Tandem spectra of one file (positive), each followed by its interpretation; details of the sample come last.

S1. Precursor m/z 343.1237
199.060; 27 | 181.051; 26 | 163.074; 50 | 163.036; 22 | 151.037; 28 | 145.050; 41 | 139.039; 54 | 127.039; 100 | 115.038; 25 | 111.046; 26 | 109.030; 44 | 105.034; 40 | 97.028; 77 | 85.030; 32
C12H23O11+; most likely C12H22O11 as [M+H]+. No structure assigned. tR 0.3 min.
Ranked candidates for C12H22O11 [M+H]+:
- O=C(C(O)C(O)C(O)C(O)CO)C1OC(CO)C(O)C(O)C1O, p=0.15
- O=CC(OC(C=O)C(O)C(O)C(O)CO)C(O)C(O)C(O)CO, p=0.07
- OCC1OC(C2(O)C(O)C(O)OC(CO)C2O)C(O)C(O)C1O, p=0.04
- something else, p=0.74
Peak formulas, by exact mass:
- m/z 85.030 C4H5O2+
- m/z 97.028 C5H5O2+
- m/z 105.034 C7H5O+
- m/z 109.030 C6H5O2+
- m/z 115.038 C5H7O3+
- m/z 127.039 C6H7O3+
- m/z 139.039 C7H7O3+
- m/z 145.050 C6H9O4+
- m/z 181.051 C9H9O4+
- m/z 199.060 C9H11O5+

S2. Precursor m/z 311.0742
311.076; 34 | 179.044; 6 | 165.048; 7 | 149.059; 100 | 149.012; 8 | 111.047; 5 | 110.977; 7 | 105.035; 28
The ion is C12H16NaO8+. This ion alone may not settle the call. tR 0.4 min.
Peak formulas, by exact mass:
- m/z 105.035 C7H5O+
- m/z 149.059 C9H9O2+
- m/z 311.076 C12H16NaO8+ precursor

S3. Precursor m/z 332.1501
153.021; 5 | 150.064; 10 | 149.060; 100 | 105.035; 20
Best structure, with high confidence: Diethylene glycol dibenzoate, O=C(OCCOCCOC(=O)c1ccccc1)c1ccccc1 (C18H18O5, [M+NH4]+). Class: Benzene and substituted derivatives. tR 0.5 min.
Ranked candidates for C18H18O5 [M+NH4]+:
- Diethylene glycol dibenzoate, O=C(OCCOCCOC(=O)c1ccccc1)c1ccccc1, p=0.97
- something else, p=0.03
Peak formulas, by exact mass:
- m/z 105.035 C7H5O+ benzoyl
- m/z 149.060 C9H9O2+ (*CCOC(=O)c1ccccc1)

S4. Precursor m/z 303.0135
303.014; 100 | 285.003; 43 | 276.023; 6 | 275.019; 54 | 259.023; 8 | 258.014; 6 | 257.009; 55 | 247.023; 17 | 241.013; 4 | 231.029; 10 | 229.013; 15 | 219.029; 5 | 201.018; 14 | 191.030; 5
[M+H]+ of Ellagic acid (C14H6O8); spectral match. O=c1oc2c(O)c(O)cc3c(=O)oc4c(O)c(O)cc1c4c23. Class: Tannins. tR 3.7 min.
Peak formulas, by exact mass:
- m/z 219.029 C11H7O5+ (C3O3 lost)
- m/z 231.029 C12H7O5+ (C2O3 lost)
- m/z 247.023 C12H7O6+ (C2O2 lost)
- m/z 259.023 C13H7O6+ (CO2 lost)
- m/z 275.019 C13H7O7+ (CO lost)
- m/z 303.014 C14H7O8+ precursor

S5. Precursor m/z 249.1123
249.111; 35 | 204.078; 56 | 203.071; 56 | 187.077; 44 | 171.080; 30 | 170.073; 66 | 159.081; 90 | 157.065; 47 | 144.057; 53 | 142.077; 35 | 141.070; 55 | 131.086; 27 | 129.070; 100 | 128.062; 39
The ion is C14H17O4+. tR 3.8 min.
Peak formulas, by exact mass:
- m/z 129.070 C10H9+
- m/z 131.086 C10H11+
- m/z 141.070 C11H9+
- m/z 157.065 C11H9O+ (C3H8O3 lost)
- m/z 159.081 C11H11O+ (C3H6O3 lost)
- m/z 171.080 C12H11O+ (C2H6O3 lost)
- m/z 187.077 C12H11O2+ (C2H6O2 lost)
- m/z 203.071 C12H11O3+ (C2H6O lost)
- m/z 249.111 C14H17O4+ precursor

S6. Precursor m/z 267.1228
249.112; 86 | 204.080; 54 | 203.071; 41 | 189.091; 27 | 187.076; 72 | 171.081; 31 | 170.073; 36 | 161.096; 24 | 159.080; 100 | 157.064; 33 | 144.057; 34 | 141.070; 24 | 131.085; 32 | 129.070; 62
C14H19O5+; most likely C14H18O5 as [M+H]+. No structure assigned. tR 3.8 min.
Peak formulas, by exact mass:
- m/z 129.070 C10H9+
- m/z 131.085 C10H11+
- m/z 141.070 C11H9+
- m/z 157.064 C11H9O+
- m/z 159.080 C11H11O+
- m/z 161.096 C11H13O+
- m/z 171.081 C12H11O+ (C2H8O4 lost)
- m/z 187.076 C12H11O2+ (C2H8O3 lost)
- m/z 189.091 C12H13O2+ (C2H6O3 lost)
- m/z 203.071 C12H11O3+ (C2H8O2 lost)
- m/z 249.112 C14H17O4+ (H2O lost)

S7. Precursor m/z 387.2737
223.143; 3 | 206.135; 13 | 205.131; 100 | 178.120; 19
The ion is C20H36N4NaO2+. tR 4.1 min.
Peak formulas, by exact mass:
- m/z 178.120 C9H17NNaO+
- m/z 205.131 C10H18N2NaO+

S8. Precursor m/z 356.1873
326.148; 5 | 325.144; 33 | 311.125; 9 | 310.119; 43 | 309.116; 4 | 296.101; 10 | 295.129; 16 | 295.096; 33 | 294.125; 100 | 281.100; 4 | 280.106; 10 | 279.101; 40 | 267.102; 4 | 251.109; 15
Level 2: Glaucine | C21H25NO4 | [M+H]+ | COc1cc2c(cc1OC)-c1c(OC)c(OC)cc3c1C(C2)N(C)CC3. (Aporphines). tR 4.2 min.
Peak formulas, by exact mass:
- m/z 279.101 C18H15O3+ (C3H11NO lost)
- m/z 325.144 C20H21O4+ (CH5N lost)

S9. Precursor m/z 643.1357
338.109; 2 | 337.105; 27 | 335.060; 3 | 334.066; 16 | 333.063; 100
The ion is C24H28N8NaO8S2+. tR 4.4 min.

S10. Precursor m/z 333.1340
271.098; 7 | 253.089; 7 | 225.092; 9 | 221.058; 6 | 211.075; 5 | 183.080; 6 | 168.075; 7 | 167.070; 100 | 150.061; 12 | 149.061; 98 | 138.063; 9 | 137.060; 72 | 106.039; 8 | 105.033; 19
The ion is C18H21O6+. tR 4.4 min.
Peak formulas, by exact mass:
- m/z 105.033 C7H5O+
- m/z 137.060 C8H9O2+
- m/z 149.061 C9H9O2+
- m/z 167.070 C9H11O3+
- m/z 183.080 C13H11O+
- m/z 211.075 C14H11O2+
- m/z 225.092 C15H13O2+
- m/z 271.098 C16H15O4+ (C2H6O2 lost)

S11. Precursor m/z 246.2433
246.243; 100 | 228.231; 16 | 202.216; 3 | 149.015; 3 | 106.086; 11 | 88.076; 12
The ion is C14H32NO2+. tR 5.1 min.
Peak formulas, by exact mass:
- m/z 202.216 C12H28NO+ (C2H4O lost)
- m/z 228.231 C14H30NO+ (H2O lost)
- m/z 246.243 C14H32NO2+ precursor

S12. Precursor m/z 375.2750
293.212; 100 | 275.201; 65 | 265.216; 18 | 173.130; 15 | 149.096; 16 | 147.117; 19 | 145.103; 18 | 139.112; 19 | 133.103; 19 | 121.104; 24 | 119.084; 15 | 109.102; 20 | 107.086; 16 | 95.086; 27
C20H39O6+; most likely C20H38O6 as [M+H]+. No structure assigned. Class: Fatty Acyls. tR 6.0 min.
Ranked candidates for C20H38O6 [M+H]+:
- Dimethyl (+/-)-phloionate, COC(=O)CCCCCCCC(O)C(O)CCCCCCCC(=O)OC, p=0.12
- CCOC(=O)CCCCCCCC(O)C(O)CCCCCCCC(=O)O (in silico), p=0.06
- something else, p=0.82
Peak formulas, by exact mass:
- m/z 95.086 C7H11+
- m/z 107.086 C8H11+
- m/z 109.102 C8H13+
- m/z 139.112 C9H15O+
- m/z 145.103 C11H13+
- m/z 147.117 C11H15+
- m/z 149.096 C10H13O+
- m/z 265.216 C17H29O2+
- m/z 275.201 C18H27O2+
- m/z 293.212 C18H29O3+ (C2H10O3 lost)

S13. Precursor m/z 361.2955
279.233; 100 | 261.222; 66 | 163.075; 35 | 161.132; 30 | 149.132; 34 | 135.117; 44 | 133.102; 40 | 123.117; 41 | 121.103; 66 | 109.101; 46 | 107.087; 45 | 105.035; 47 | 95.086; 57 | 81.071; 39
C20H41O5+; most likely C20H40O5 as [M+H]+. No structure assigned. Class: Fatty Acyls. tR 6.2 min.
Peak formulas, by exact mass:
- m/z 81.071 C6H9+
- m/z 95.086 C7H11+
- m/z 105.035 C7H5O+
- m/z 109.101 C8H13+
- m/z 121.103 C9H13+
- m/z 123.117 C9H15+
- m/z 133.102 C10H13+
- m/z 135.117 C10H15+
- m/z 149.132 C11H17+
- m/z 161.132 C12H17+
- m/z 261.222 C18H29O+
- m/z 279.233 C18H31O2+ (C2H10O3 lost)

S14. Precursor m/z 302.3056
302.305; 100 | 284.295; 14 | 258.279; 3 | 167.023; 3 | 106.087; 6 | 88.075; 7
The ion is C18H40NO2+. tR 6.5 min.
Peak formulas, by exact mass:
- m/z 258.279 C16H36NO+ (C2H4O lost)
- m/z 284.295 C18H38NO+ (H2O lost)
- m/z 302.305 C18H40NO2+ precursor

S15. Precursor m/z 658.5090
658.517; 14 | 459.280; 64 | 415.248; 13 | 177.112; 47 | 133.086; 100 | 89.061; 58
C33H72NO11+; most likely C33H68O11 as [M+NH4]+. No structure assigned. Class: Organooxygen compounds. tR 8.1 min.
Ranked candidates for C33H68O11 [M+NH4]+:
- CCCCCCCCCCCC(C)OCCOCCOCCOCCOCCOCCOCCOCCOCCOCCO, p=0.13
- C13-Alcohol-10-ethoxylate, CCCCCCCCCCCCCOCCOCCOCCOCCOCCOCCOCCOCCOCCOCCO, p=0.11
- something else, p=0.76
Peak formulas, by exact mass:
- m/z 133.086 C6H13O3+
- m/z 177.112 C8H17O4+
- m/z 459.280 C20H43O11+
- m/z 658.517 C33H72NO11+ precursor

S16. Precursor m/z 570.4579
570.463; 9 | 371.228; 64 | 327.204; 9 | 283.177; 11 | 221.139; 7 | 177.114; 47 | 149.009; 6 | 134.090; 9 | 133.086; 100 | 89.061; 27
C29H64NO9+; most likely C29H60O9 as [M+NH4]+. No structure assigned. tR 8.1 min.
Ranked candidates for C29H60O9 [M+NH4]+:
- CCCCCCCCCCCC(C)OCCOCCOCCOCCOCCOCCOCCOCCO, p=0.23
- CCCCCCCCCCCCCOCCOCCOCCOCCOCCOCCOCCOCCO, p=0.06
- CCCCCCC(CCCCCC)OCCOCCOCCOCCOCCOCCOCCOCCO (in silico), p=0.03
- something else, p=0.68
Peak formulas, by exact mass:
- m/z 89.061 C4H9O2+
- m/z 133.086 C6H13O3+
- m/z 149.009 C4H5O6+
- m/z 177.114 C8H17O4+
- m/z 221.139 C10H21O5+
- m/z 283.177 C12H27O7+
- m/z 327.204 C14H31O8+
- m/z 371.228 C16H35O9+
- m/z 570.463 C29H64NO9+ precursor

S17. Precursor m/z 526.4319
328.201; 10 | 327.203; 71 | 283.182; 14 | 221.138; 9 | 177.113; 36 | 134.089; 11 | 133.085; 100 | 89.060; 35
C27H60NO8+; most likely C27H56O8 as [M+NH4]+. No structure assigned. Class: Organooxygen compounds. tR 8.2 min.
Ranked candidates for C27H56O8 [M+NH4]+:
- CCCCCCCCCCCCCOCCOCCOCCOCCOCCOCCOCCO, p=0.19
- CCCCCCCCCCCC(C)OCCOCCOCCOCCOCCOCCOCCO (in silico), p=0.10
- something else, p=0.71
Peak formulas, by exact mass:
- m/z 327.203 C14H31O8+

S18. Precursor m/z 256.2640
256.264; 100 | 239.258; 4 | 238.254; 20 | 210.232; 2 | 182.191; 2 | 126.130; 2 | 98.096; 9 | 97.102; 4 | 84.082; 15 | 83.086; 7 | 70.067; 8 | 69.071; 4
The ion is C16H34NO+. tR 9.2 min.
Peak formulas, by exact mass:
- m/z 69.071 C5H9+
- m/z 83.086 C6H11+
- m/z 84.082 C5H10N+
- m/z 97.102 C7H13+
- m/z 98.096 C6H12N+
- m/z 182.191 C12H24N+ (C4H10O lost)
- m/z 238.254 C16H32N+ (H2O lost)
- m/z 256.264 C16H34NO+ precursor

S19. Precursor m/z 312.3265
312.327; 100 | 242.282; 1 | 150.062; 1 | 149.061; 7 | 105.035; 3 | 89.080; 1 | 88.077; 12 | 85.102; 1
C20H42NO+; most likely C20H41NO as [M+H]+. No structure assigned. tR 9.4 min.
Ranked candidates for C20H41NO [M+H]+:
- N-hexadecylbutanamide, CCCCCCCCCCCCCCCCNC(=O)CCC, p=0.06
- 4-hexadecylmorpholine, CCCCCCCCCCCCCCCCN1CCOCC1, p=0.04
- N-hexadecyl-2-methylpropanamide, CCCCCCCCCCCCCCCCNC(=O)C(C)C, p=0.04
- something else, p=0.86
Peak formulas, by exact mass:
- m/z 85.102 C6H13+
- m/z 88.077 C4H10NO+
- m/z 312.327 C20H42NO+ precursor

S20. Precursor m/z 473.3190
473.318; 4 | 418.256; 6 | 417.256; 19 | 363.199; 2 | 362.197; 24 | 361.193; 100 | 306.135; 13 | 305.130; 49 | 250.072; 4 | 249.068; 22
C29H46O3P+; most likely C29H45O3P as [M+H]+. No structure assigned. Class: Benzene and substituted derivatives. tR 9.8 min.
Ranked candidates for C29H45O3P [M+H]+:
- CC(C)(C)c1ccc(OP(C)(=O)Oc2ccc(C(C)(C)C)cc2C(C)(C)C)c(C(C)(C)C)c1, p=0.25
- bis(2,4-ditert-butylphenyl) methyl phosphite, COP(Oc1ccc(C(C)(C)C)cc1C(C)(C)C)Oc1ccc(C(C)(C)C)cc1C(C)(C)C, p=0.14
- Cc1cc(C(C)(C)C)c(OP(O)Oc2ccc(C(C)(C)C)cc2C(C)(C)C)c(C(C)(C)C)c1, p=0.11
- something else, p=0.50
Peak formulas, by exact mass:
- m/z 249.068 C13H14O3P+
- m/z 305.130 C17H22O3P+
- m/z 361.193 C21H30O3P+
- m/z 417.256 C25H38O3P+ (C4H8 lost)
- m/z 473.318 C29H46O3P+ precursor

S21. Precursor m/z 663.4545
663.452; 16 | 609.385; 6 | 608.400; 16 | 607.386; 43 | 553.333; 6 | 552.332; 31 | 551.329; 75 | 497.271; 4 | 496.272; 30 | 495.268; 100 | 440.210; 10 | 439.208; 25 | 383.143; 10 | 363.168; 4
[M+H]+ of Tris(2,4-di-tert-butylphenyl)phosphate (C42H63O4P); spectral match. CC(C)(C)c1ccc(OP(=O)(Oc2ccc(C(C)(C)C)cc2C(C)(C)C)Oc2ccc(C(C)(C)C)cc2C(C)(C)C)c(C(C)(C)C)c1. (Organic acids and derivatives > Organic phosphoric acids and derivatives). tR 11.8 min.
Peak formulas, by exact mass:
- m/z 383.143 C22H24O4P+
- m/z 439.208 C26H32O4P+
- m/z 495.268 C30H40O4P+
- m/z 551.329 C34H48O4P+
- m/z 663.452 C42H64O4P+ precursor

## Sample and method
Source given for the study: food fermentation metagenome
Acquired on: maXis
Preparation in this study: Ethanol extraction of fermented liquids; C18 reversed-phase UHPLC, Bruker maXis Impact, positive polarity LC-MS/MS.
Study design: Untargeted LC-MS/MS metabolomics of commercial and homemade fermented beverages and related liquid foods (beer, wine, kombucha, spirits, kefir and others) from the Global FoodOmics project. Samples differ by product type and there is no experimental intervention.
Run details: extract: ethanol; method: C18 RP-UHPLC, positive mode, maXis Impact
Data set: GFOP - Food - Plate3 fermentedLQ
